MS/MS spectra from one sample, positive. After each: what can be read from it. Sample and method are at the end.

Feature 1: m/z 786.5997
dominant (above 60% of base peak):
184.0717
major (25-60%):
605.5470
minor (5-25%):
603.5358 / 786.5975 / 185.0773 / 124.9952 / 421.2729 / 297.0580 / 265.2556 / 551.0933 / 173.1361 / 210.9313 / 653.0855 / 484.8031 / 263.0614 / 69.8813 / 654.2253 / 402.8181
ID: [M+H]+ of PC 36:2, C44H84NO8P (rule-based lipid annotation). Sum composition; the individual chains are not resolved. Elutes at 9.3 min.
Assigned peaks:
m/z 786.5975 C44H85NO8P+ (precursor)
m/z 605.5470 C39H73O4+ loss of C5H12NO4P

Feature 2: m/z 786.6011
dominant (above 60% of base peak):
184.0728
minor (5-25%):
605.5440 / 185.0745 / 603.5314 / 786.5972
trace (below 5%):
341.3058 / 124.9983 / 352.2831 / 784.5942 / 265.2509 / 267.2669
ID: [M+H]+ of PC 36:2, C44H84NO8P (rule-based lipid annotation). Elutes at 10.0 min.
Assigned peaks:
m/z 603.5314 C39H71O4+ loss of C5H14NO4P
m/z 341.3058 C21H41O3+
m/z 124.9983 C2H6O4P+

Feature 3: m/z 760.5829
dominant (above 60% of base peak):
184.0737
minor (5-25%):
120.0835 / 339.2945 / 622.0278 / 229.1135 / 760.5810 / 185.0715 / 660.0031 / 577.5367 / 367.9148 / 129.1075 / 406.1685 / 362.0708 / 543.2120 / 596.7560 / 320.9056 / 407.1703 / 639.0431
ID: Lipid: PC 34:1 (C42H82NO8P, [M+H]+). Elutes at 8.8 min.
Assigned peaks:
m/z 760.5810 C42H83NO8P+ (precursor)
m/z 577.5367 C41H69O+ loss of CH14NO7P

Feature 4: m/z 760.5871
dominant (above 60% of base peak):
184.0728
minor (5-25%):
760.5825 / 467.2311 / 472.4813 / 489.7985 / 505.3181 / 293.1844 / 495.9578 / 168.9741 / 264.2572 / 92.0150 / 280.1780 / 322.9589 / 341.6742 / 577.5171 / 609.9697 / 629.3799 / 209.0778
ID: [M+H]+ of PC 34:1, C42H82NO8P (rule-based lipid annotation). Elutes at 8.5 min.
Assigned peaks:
m/z 760.5825 C42H83NO8P+ (precursor)
m/z 577.5171 C37H69O4+ loss of C5H14NO4P
m/z 293.1844 C14H30O4P+

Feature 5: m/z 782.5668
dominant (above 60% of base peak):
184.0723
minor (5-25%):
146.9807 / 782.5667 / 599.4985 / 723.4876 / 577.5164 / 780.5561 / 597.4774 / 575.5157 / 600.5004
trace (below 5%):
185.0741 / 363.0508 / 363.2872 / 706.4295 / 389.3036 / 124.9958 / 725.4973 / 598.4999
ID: Composition C42H82NNaO8P+; not identified further. Class: Glycerophospholipids. Confidence 0.97. Elutes at 11.2 min.
Assigned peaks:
m/z 782.5667 C42H82NNaO8P+ (precursor)
m/z 723.4876 C39H73NaO8P+ loss of C3H9N
m/z 146.9807 C2H5NaO4P+

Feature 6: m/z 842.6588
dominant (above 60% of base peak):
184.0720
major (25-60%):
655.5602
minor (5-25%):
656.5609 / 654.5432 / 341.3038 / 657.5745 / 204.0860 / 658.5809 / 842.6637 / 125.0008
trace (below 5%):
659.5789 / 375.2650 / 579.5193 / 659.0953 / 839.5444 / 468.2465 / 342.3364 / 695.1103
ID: Lipid: PC 40:2 (C48H92NO8P, [M+H]+). Only the total of carbons and double bonds is known. Elutes at 10.9 min.
Assigned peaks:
m/z 842.6637 C48H93NO8P+ (precursor)
m/z 657.5745 C43H77O4+ loss of C5H16NO4P
m/z 654.5432 C35H77NO7P+ loss of C13H16O
m/z 342.3364 C21H44NO2+
m/z 341.3038 C21H41O3+
m/z 204.0860 C8H14NO5+

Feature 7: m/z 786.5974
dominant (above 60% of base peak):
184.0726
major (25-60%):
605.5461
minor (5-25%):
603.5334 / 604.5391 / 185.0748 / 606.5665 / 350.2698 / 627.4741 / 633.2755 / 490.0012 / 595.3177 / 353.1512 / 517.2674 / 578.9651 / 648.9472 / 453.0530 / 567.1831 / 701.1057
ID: Fragments are those of a phosphatidylcholine. Mass fits PC 36:2, C44H84NO8P, as [M+H]+. Elutes at 8.9 min.
Assigned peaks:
m/z 627.4741 C36H68O6P+ loss of C8H17NO2
m/z 605.5461 C39H73O4+ loss of C5H12NO4P
m/z 603.5334 C39H71O4+ loss of C5H14NO4P
m/z 350.2698 C21H36NO3+

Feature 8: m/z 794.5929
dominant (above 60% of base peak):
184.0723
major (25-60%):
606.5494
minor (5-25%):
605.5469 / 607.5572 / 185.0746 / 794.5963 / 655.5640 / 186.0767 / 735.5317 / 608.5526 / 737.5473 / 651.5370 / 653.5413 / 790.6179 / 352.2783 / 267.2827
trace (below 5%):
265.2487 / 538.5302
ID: Unassigned. Elutes at 12.6 min.

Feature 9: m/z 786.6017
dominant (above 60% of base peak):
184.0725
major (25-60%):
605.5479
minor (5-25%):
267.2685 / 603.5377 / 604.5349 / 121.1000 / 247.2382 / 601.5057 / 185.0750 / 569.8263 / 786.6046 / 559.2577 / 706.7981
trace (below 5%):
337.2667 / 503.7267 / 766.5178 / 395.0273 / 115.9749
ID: Level 3: PC 36:2 | C44H84NO8P | [M+H]+. Elutes at 9.4 min.
Assigned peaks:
m/z 786.6046 C44H85NO8P+ (precursor)
m/z 605.5479 C39H73O4+ loss of C5H12NO4P
m/z 267.2685 C18H35O+
m/z 121.1000 C9H13+

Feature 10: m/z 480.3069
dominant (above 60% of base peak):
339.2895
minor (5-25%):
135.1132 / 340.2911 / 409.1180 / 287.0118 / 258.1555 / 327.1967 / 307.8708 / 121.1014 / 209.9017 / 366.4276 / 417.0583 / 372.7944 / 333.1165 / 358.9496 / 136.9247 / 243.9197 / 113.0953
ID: [M+H]+ of LPE 18:1, C23H46NO7P (rule-based lipid annotation). The chain is known only by its carbons and double bonds. Elutes at 8.7 min.
Assigned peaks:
m/z 339.2895 C21H39O3+ loss of C2H8NO4P
m/z 121.1014 C9H13+
m/z 113.0953 C7H13O+

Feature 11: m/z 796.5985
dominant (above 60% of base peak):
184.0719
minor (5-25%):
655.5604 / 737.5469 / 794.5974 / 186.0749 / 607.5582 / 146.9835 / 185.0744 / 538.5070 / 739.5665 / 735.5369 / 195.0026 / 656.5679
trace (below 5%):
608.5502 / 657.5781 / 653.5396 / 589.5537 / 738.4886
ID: Not annotated. Elutes at 12.4 min.

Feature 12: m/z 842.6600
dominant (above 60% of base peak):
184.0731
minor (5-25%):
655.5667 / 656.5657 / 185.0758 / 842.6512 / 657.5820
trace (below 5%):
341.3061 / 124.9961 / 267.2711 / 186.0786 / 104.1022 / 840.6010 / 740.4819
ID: Fragments are those of a phosphatidylcholine. Mass fits PC 40:2, C48H92NO8P, as [M+H]+. Sum composition; the individual chains are not resolved. Elutes at 11.6 min.

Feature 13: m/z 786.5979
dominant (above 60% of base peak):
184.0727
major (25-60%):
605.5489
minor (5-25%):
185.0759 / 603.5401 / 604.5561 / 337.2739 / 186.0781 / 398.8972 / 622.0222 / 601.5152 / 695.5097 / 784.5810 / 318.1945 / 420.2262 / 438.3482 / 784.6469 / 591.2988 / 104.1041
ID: Composition C44H85NO8P+; not identified further. Class: Glycerophospholipids. Confidence 0.98. Elutes at 9.1 min.
Assigned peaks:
m/z 605.5489 C39H73O4+ loss of C5H12NO4P
m/z 601.5152 C39H69O4+ loss of C5H16NO4P
m/z 337.2739 C21H37O3+

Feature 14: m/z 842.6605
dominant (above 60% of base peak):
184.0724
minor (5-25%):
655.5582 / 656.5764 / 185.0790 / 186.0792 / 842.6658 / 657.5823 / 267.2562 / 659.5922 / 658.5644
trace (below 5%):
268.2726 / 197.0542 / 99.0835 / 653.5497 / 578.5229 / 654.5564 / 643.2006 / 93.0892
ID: phosphatidylcholine; PC 40:2; C48H92NO8P; [M+H]+. Elutes at 11.4 min.
Assigned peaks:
m/z 842.6658 C48H93NO8P+ (precursor)
m/z 659.5922 C43H79O4+ loss of C5H14NO4P
m/z 185.0790 C9H13O4+

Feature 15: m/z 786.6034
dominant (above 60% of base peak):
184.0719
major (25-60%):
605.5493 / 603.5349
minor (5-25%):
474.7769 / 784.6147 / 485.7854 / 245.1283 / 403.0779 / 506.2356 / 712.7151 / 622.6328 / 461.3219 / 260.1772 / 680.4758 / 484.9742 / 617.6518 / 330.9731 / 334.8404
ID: Fragments are those of a phosphatidylcholine. Mass fits PC 36:2, C44H84NO8P, as [M+H]+. Elutes at 9.1 min.
Assigned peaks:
m/z 605.5493 C39H73O4+ loss of C5H12NO4P
m/z 603.5349 C39H71O4+ loss of C5H14NO4P
m/z 245.1283 C12H22O3P+

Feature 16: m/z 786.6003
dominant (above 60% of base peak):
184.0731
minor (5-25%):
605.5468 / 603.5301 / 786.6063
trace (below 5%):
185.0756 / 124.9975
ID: phosphatidylcholine; PC 36:2; C44H84NO8P; [M+H]+. Sum composition; the individual chains are not resolved. Elutes at 10.6 min.
Assigned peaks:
m/z 786.6063 C44H85NO8P+ (precursor)
m/z 605.5468 C39H73O4+ loss of C5H12NO4P
m/z 603.5301 C39H71O4+ loss of C5H14NO4P

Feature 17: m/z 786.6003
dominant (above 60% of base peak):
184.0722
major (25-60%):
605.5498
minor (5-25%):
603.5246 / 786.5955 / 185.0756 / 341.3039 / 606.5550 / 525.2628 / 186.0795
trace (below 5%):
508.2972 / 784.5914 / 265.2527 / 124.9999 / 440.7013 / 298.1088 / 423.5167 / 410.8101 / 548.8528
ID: Lipid: PC 36:2 (C44H84NO8P, [M+H]+). Elutes at 9.5 min.
Assigned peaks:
m/z 605.5498 C39H73O4+ loss of C5H12NO4P
m/z 341.3039 C21H41O3+
m/z 265.2527 C18H33O+
m/z 124.9999 C2H6O4P+

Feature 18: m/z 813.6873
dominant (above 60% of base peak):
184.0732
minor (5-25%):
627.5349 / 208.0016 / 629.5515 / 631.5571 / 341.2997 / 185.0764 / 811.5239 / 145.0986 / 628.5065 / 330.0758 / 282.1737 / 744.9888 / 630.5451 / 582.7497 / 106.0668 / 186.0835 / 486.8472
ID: Fragments are those of a sphingomyelin. Mass fits SM 42:2;O2, C47H93N2O6P, as [M+H]+. Elutes at 8.9 min.
Assigned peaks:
m/z 628.5065 C36H71NO5P+ loss of C11H23NO

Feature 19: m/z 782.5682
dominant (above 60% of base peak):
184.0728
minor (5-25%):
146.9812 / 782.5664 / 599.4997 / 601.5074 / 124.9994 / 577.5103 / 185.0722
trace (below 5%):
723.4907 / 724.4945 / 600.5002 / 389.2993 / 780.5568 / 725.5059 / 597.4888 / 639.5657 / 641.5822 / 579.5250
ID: Composition C42H82NNaO8P+; not identified further. Class: Glycerophospholipids. Confidence 0.97. Elutes at 12.1 min.
Assigned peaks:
m/z 782.5664 C42H82NNaO8P+ (precursor)
m/z 723.4907 C39H73NaO8P+ loss of C3H9N
m/z 389.2993 C23H42NaO3+
m/z 146.9812 C2H5NaO4P+

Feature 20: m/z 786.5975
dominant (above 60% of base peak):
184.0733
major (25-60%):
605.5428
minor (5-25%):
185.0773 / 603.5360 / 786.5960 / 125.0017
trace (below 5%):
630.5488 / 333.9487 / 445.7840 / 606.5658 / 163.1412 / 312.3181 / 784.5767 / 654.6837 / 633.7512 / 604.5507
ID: PC 36:2, C44H84NO8P, [M+H]+; phosphatidylcholine by its class-specific fragments. Elutes at 9.7 min.

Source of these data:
Source given for the study: Mus musculus
MS platform: maXis
Preparation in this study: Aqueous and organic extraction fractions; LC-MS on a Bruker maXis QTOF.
Data set: Mouse dataset
Tags: Mouse
